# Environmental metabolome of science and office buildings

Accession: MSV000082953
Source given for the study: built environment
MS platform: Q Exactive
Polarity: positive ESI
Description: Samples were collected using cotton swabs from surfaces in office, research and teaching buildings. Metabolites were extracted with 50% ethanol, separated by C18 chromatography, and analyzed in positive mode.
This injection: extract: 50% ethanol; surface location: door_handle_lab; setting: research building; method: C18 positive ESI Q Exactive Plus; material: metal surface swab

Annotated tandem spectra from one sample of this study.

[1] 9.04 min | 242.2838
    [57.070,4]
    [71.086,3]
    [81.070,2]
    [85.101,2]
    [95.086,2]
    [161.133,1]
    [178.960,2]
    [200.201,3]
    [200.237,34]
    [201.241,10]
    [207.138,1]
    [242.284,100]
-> Assigned ions: 200.237 C13H30N+, 57.070 C4H9+. Ion formula C16H36N+; adduct and structure open. Likely class: Organonitrogen compounds.

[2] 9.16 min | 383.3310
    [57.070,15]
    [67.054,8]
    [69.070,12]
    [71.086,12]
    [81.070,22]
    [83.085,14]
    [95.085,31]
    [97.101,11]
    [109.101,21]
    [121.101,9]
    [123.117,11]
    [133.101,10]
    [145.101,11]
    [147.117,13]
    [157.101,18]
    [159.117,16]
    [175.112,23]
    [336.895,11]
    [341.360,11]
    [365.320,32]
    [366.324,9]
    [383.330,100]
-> Main product ions: 365.320 C27H41+, 175.112 C12H15O+, 95.085 C7H11+. Ion formula C27H43O+; adduct and structure open. Likely class: Steroids and steroid derivatives.

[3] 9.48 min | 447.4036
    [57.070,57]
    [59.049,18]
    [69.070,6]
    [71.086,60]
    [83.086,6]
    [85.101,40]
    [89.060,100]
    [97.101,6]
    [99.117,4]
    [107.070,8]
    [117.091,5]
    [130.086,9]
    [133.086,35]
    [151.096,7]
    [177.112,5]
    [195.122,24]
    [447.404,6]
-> Likely formula C26H54O5 ([M+H]+, ion C26H55O5+). Likely class: Organooxygen compounds.
Chance of each structure for C26H54O5 [M+H]+: CCCCCCCCCCCCCCOCC(C)OCC(C)OCC(C)OCC(C)O (in silico): 0.16 | 2-[2-[2-(2-octadecoxyethoxy)ethoxy]ethoxy]ethanol, CCCCCCCCCCCCCCCCCCOCCOCCOCCOCCO: 0.05 | not listed: 0.79

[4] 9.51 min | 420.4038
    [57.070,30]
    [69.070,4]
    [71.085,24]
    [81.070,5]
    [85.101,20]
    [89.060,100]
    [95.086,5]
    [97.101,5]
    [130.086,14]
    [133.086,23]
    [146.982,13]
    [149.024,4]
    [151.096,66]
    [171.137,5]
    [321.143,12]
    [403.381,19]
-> Likely formula C24H50O4 ([M+NH4]+, ion C24H54NO4+). Likely class: Organooxygen compounds.
Chance of each structure for C24H50O4 [M+NH4]+: 2-[2-(2-octadecoxyethoxy)ethoxy]ethanol, CCCCCCCCCCCCCCCCCCOCCOCCOCCO: 0.46 | CC(C)CCCCCCCCCCCCCCCOCCOCCOCCO (in silico): 0.06 | not listed: 0.48

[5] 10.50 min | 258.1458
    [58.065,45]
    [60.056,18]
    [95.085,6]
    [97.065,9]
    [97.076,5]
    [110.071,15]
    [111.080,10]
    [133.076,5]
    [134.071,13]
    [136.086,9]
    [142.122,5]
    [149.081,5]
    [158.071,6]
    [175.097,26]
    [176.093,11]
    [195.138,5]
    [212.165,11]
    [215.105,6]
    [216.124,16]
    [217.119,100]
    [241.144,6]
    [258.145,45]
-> Ion formula C12H16N7+; adduct and structure open. This ion alone may not settle the call.

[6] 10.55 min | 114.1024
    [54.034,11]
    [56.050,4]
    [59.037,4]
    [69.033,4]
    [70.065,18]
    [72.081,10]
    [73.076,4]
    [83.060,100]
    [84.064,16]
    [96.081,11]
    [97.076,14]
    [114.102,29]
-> Likely formula C5H11N3 ([M+H]+, ion C5H12N3+).

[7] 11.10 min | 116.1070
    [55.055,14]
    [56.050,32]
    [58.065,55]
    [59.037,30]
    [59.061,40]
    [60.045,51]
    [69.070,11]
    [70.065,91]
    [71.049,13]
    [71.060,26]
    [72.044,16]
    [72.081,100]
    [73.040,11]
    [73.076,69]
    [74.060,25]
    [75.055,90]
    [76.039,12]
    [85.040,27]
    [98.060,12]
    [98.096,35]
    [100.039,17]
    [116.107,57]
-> Fragments: 72.081 C4H10N+, 70.065 C4H8N+. Ion formula C6H14NO+; adduct and structure open.
